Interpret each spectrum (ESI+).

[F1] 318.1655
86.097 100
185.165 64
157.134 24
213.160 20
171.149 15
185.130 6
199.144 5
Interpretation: Ion C13H24N3O6+, likely [M+H]+ of C13H23N3O6; structure open. Class: Polypeptides. Observed at 1.2 min.
Peak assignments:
86.097: C5H12N+
157.134: C8H17N2O+
171.149: C9H19N2O+
185.165: C10H21N2O+
199.144: C10H19N2O2+
213.160: C11H21N2O2+

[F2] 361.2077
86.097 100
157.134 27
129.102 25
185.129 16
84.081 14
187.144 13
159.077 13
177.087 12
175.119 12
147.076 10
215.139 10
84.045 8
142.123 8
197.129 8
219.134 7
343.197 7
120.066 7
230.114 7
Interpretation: Ion C15H29N4O6+, likely [M+H]+ of C15H28N4O6; structure open. Observed at 1.2 min.
Peak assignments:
84.045: C4H6NO+
84.081: C5H10N+
86.097: C5H12N+
120.066: C4H10NO3+
129.102: C6H13N2O+
142.123: C8H16NO+
147.076: C5H11N2O3+
157.134: C8H17N2O+
159.077: C6H11N2O3+
175.119: C6H15N4O2+
177.087: C6H13N2O4+
185.129: C9H17N2O2+
187.144: C9H19N2O2+
197.129: C10H17N2O2+
215.139: C10H19N2O3+
219.134: C9H19N2O4+
230.114: C9H16N3O4+

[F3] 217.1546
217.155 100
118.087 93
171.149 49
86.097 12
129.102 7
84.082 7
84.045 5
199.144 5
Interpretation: Ion C10H21N2O3+, likely [M+H]+ of C10H20N2O3; structure open. Class: Carboxylic acids and derivatives. Observed at 1.2 min.
Peak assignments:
84.045: C4H6NO+
84.082: C5H10N+
86.097: C5H12N+
118.087: C5H12NO2+
129.102: C6H13N2O+
171.149: C9H19N2O+
199.144: C10H19N2O2+
217.155: precursor

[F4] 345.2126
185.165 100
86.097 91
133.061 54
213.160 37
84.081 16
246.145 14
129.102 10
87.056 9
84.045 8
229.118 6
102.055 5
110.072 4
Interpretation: Ion C15H29N4O5+, likely [M+H]+ of C15H28N4O5; structure open. Observed at 1.3 min.
Peak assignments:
84.045: C4H6NO+
84.081: C5H10N+
86.097: C5H12N+
87.056: C3H7N2O+
102.055: C4H8NO2+
110.072: C5H8N3+
129.102: C6H13N2O+
133.061: C4H9N2O3+
185.165: C10H21N2O+
213.160: C11H21N2O2+
229.118: C10H17N2O4+
246.145: C10H20N3O4+

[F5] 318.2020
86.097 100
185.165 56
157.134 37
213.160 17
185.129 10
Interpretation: Ion C14H28N3O5+, likely [M+H]+ of C14H27N3O5; structure open. Observed at 1.3 min.
Peak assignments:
86.097: C5H12N+
157.134: C8H17N2O+
185.129: C9H17N2O2+
185.165: C10H21N2O+
213.160: C11H21N2O2+

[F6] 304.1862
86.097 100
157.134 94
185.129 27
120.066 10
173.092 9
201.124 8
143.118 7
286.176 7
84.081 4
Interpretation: Ion C13H26N3O5+, likely [M+H]+ of C13H25N3O5; structure open. Class: Polypeptides. Observed at 1.3 min.
Peak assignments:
84.081: C5H10N+
86.097: C5H12N+
120.066: C4H10NO3+
143.118: C7H15N2O+
157.134: C8H17N2O+
173.092: C7H13N2O3+
185.129: C9H17N2O2+
201.124: C9H17N2O3+
286.176: C13H24N3O4+

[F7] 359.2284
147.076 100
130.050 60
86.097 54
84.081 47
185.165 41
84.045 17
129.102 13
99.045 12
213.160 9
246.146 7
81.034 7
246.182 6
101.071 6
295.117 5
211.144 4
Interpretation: Ion C16H31N4O5+, likely [M+H]+ of C16H30N4O5; structure open. Class: Polypeptides. Observed at 1.3 min.
Peak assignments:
81.034: C5H5O+
84.045: C4H6NO+
84.081: C5H10N+
86.097: C5H12N+
99.045: C5H7O2+
101.071: C4H9N2O+
129.102: C6H13N2O+
130.050: C5H8NO3+
147.076: C5H11N2O3+
185.165: C10H21N2O+
211.144: C11H19N2O2+
213.160: C11H21N2O2+
246.182: C11H24N3O3+

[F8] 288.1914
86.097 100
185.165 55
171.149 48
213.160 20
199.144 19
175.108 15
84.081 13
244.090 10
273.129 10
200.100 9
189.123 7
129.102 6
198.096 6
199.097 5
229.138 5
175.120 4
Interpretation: Ion C13H26N3O4+, likely [M+H]+ of C13H25N3O4; structure open. Class: Polypeptides. Observed at 1.3 min.
Peak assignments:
84.081: C5H10N+
86.097: C5H12N+
129.102: C6H13N2O+
171.149: C9H19N2O+
175.108: C7H15N2O3+
185.165: C10H21N2O+
189.123: C8H17N2O3+
199.097: C10H15O4+
199.144: C10H19N2O2+
213.160: C11H21N2O2+

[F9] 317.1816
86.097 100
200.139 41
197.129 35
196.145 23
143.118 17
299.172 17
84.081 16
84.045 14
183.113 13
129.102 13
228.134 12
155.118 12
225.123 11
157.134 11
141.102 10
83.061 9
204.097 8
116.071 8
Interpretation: Ion C13H25N4O5+, likely [M+H]+ of C13H24N4O5; structure open. Observed at 1.4 min.
Ranked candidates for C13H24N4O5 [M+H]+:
Gln-Leu-Gly, CC(C)CC(NC(=O)C(N)CCC(N)=O)C(=O)NCC(=O)O (0.26)
not listed (0.74)
Peak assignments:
83.061: C4H7N2+
84.045: C4H6NO+
84.081: C5H10N+
86.097: C5H12N+
116.071: C5H10NO2+
129.102: C6H13N2O+
141.102: C7H13N2O+
143.118: C7H15N2O+
155.118: C8H15N2O+
157.134: C8H17N2O+
183.113: C9H15N2O2+
196.145: C10H18N3O+
197.129: C10H17N2O2+
200.139: C9H18N3O2+
204.097: C7H14N3O4+
225.123: C11H17N2O3+
228.134: C10H18N3O3+
299.172: C13H23N4O4+

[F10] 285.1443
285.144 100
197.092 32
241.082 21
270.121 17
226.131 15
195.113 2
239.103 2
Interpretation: Putatively Palythene (C13H20N2O5, [M+H]+): CC=CNC1=C(OC)C(=NCC(=O)O)CC(O)(CO)C1 The isomer CCC=NC1=C(OC)C(=NCC(=O)O)CC(O)(CO)C1 fits about as well. Compound class: Organic acids and derivatives > Carboxylic acids and derivatives. Observed at 1.4 min.
Peak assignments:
195.113: C10H15N2O2+
197.092: C9H13N2O3+
226.131: C11H18N2O3+•
239.103: C11H15N2O4+
241.082: C10H13N2O5+
270.121: C12H18N2O5+•
285.144: precursor

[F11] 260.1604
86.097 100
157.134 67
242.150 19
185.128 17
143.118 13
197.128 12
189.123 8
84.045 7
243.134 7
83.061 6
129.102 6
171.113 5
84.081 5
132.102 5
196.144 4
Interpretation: Ion C11H22N3O4+, likely [M+H]+ of C11H21N3O4; structure open. Class: Carboxylic acids and derivatives. Observed at 1.4 min.
Peak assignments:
83.061: C4H7N2+
84.045: C4H6NO+
84.081: C5H10N+
86.097: C5H12N+
129.102: C6H13N2O+
132.102: C6H14NO2+
143.118: C7H15N2O+
157.134: C8H17N2O+
171.113: C8H15N2O2+
185.128: C9H17N2O2+
189.123: C8H17N2O3+
196.144: C10H18N3O+
197.128: C10H17N2O2+
242.150: C11H20N3O3+
243.134: C11H19N2O4+

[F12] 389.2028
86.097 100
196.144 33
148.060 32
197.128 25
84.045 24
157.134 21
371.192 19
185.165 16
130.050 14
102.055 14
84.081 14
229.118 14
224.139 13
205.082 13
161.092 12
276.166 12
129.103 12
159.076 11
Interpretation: Ion C16H29N4O7+, likely [M+H]+ of C16H28N4O7; structure open. Class: Polypeptides. Observed at 1.4 min.
Peak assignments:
84.045: C4H6NO+
84.081: C5H10N+
86.097: C5H12N+
102.055: C4H8NO2+
129.103: C6H13N2O+
130.050: C5H8NO3+
148.060: C5H10NO4+
157.134: C8H17N2O+
159.076: C6H11N2O3+
161.092: C6H13N2O3+
185.165: C10H21N2O+
196.144: C10H18N3O+
197.128: C10H17N2O2+
205.082: C7H13N2O5+
224.139: C11H18N3O2+
229.118: C10H17N2O4+
371.192: C16H27N4O6+

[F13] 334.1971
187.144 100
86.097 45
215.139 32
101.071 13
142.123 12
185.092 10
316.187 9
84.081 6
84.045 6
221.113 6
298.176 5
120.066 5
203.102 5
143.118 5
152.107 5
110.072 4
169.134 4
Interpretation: Ion C14H28N3O6+, likely [M+H]+ of C14H27N3O6; structure open. Class: Polypeptides. Observed at 1.5 min.
Ranked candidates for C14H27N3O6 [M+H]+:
Thr-Leu-Thr, CC(C)CC(NC(=O)C(N)C(C)O)C(=O)NC(C(=O)O)C(C)O (0.19)
Thr-Ile-Thr, CCC(C)C(NC(=O)C(N)C(C)O)C(=O)NC(C(=O)O)C(C)O (0.11)
not listed (0.70)
Peak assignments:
84.045: C4H6NO+
84.081: C5H10N+
86.097: C5H12N+
101.071: C4H9N2O+
110.072: C5H8N3+
120.066: C4H10NO3+
142.123: C8H16NO+
143.118: C7H15N2O+
152.107: C9H14NO+
169.134: C9H17N2O+
185.092: C8H13N2O3+
187.144: C9H19N2O2+
203.102: C8H15N2O4+
215.139: C10H19N2O3+
221.113: C8H17N2O5+
298.176: C14H24N3O4+
316.187: C14H26N3O5+

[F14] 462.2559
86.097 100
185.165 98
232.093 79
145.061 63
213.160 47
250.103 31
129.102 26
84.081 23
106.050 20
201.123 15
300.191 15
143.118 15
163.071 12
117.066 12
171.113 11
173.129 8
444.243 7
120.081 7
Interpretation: Ion C19H36N5O8+, likely [M+H]+ of C19H35N5O8; structure open. Observed at 1.5 min.
Peak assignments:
84.081: C5H10N+
86.097: C5H12N+
106.050: C3H8NO3+
117.066: C4H9N2O2+
120.081: C8H10N+
129.102: C6H13N2O+
143.118: C7H15N2O+
145.061: C5H9N2O3+
163.071: C5H11N2O4+
171.113: C8H15N2O2+
173.129: C8H17N2O2+
185.165: C10H21N2O+
201.123: C9H17N2O3+
213.160: C11H21N2O2+
232.093: C8H14N3O5+
250.103: C8H16N3O6+
300.191: C14H26N3O4+

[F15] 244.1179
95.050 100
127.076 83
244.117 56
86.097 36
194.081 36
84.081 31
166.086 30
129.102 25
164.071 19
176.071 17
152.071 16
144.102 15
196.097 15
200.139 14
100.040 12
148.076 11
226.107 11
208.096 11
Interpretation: The ion is C11H18NO5+. Observed at 1.5 min.
Peak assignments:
84.081: C5H10N+
86.097: C5H12N+
95.050: C6H7O+
100.040: C4H6NO2+
127.076: C7H11O2+
144.102: C7H14NO2+
148.076: C9H10NO+
152.071: C8H10NO2+
164.071: C9H10NO2+
166.086: C9H12NO2+
176.071: C10H10NO2+
194.081: C10H12NO3+
196.097: C10H14NO3+
208.096: C11H14NO3+
226.107: C11H16NO4+
244.117: precursor

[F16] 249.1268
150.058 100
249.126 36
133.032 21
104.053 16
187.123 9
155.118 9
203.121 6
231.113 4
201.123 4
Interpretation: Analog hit: Met-C4:0 | CCCC(=O)NC(CCSC)C(=O)O | [M+H]+ | delta +29.0265 | +CH3N. Likely C10H20N2O3S, observed as [M+H]+. The formula is firmer than the structure. Observed at 1.6 min.
Peak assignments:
104.053: C4H10NS+
133.032: C5H9O2S+
150.058: C5H12NO2S+
155.118: C8H15N2O+
201.123: C9H17N2O3+
203.121: C9H19N2OS+
249.126: precursor

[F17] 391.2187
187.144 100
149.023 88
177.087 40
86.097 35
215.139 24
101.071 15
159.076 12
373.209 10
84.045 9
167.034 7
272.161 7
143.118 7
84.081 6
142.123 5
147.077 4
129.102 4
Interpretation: Ion C16H31N4O7+, likely [M+H]+ of C16H30N4O7; structure open. Class: Polypeptides. Observed at 1.6 min.
Peak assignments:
84.045: C4H6NO+
84.081: C5H10N+
86.097: C5H12N+
101.071: C4H9N2O+
129.102: C6H13N2O+
142.123: C8H16NO+
143.118: C7H15N2O+
147.077: C5H11N2O3+
149.023: C8H5O3+
159.076: C6H11N2O3+
167.034: C8H7O4+
177.087: C6H13N2O4+
187.144: C9H19N2O2+
215.139: C10H19N2O3+
272.161: C12H22N3O4+
373.209: C16H29N4O6+

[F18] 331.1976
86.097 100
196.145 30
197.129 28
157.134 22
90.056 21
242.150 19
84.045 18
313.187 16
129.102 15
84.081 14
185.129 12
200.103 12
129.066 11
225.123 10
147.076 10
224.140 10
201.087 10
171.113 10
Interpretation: Ion C14H27N4O5+, likely [M+H]+ of C14H26N4O5; structure open. Observed at 1.6 min.
Peak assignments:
84.045: C4H6NO+
84.081: C5H10N+
86.097: C5H12N+
90.056: C3H8NO2+
129.066: C5H9N2O2+
129.102: C6H13N2O+
147.076: C5H11N2O3+
157.134: C8H17N2O+
171.113: C8H15N2O2+
185.129: C9H17N2O2+
196.145: C10H18N3O+
197.129: C10H17N2O2+
200.103: C8H14N3O3+
201.087: C8H13N2O4+
224.140: C11H18N3O2+
225.123: C11H17N2O3+
242.150: C11H20N3O3+
313.187: C14H25N4O4+

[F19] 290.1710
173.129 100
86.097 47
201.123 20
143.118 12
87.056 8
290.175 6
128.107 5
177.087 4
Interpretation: Ion C12H24N3O5+, likely [M+H]+ of C12H23N3O5; structure open. Class: Carboxylic acids and derivatives. Observed at 1.7 min.
Ranked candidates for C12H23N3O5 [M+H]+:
Leu-Ser-Ala, CC(C)CC(N)C(=O)NC(CO)C(=O)NC(C)C(=O)O (0.08)
Ser-Leu-Ala, CC(C)CC(NC(=O)C(N)CO)C(=O)NC(C)C(=O)O (0.07)
Gly-Leu-Thr, CC(C)CC(NC(=O)CN)C(=O)NC(C(=O)O)C(C)O (0.06)
not listed (0.79)
Peak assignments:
86.097: C5H12N+
87.056: C3H7N2O+
128.107: C7H14NO+
143.118: C7H15N2O+
173.129: C8H17N2O2+
177.087: C6H13N2O4+
201.123: C9H17N2O3+

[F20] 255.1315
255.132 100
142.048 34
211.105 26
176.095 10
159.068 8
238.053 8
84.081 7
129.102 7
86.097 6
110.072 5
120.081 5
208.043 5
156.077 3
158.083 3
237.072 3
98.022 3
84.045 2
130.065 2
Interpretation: The ion is C10H20N2NaO4+. This ion alone may not settle the call. Observed at 1.8 min.
Peak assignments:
84.045: C4H6NO+
84.081: C5H10N+
86.097: C5H12N+
98.022: C2H5NNaO2+
120.081: C8H10N+
129.102: C6H13N2O+
130.065: C9H8N+
142.048: C4H9NNaO3+
211.105: C8H16N2NaO3+
255.132: precursor

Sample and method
Source given for the study: Lingulodinium
Mass spectrometer: Q Exactive
Setting: coastal pier, red tide bloom
Method: positive mode
Material: seawater dissolved organic matter (PPL extracted)
Dataset: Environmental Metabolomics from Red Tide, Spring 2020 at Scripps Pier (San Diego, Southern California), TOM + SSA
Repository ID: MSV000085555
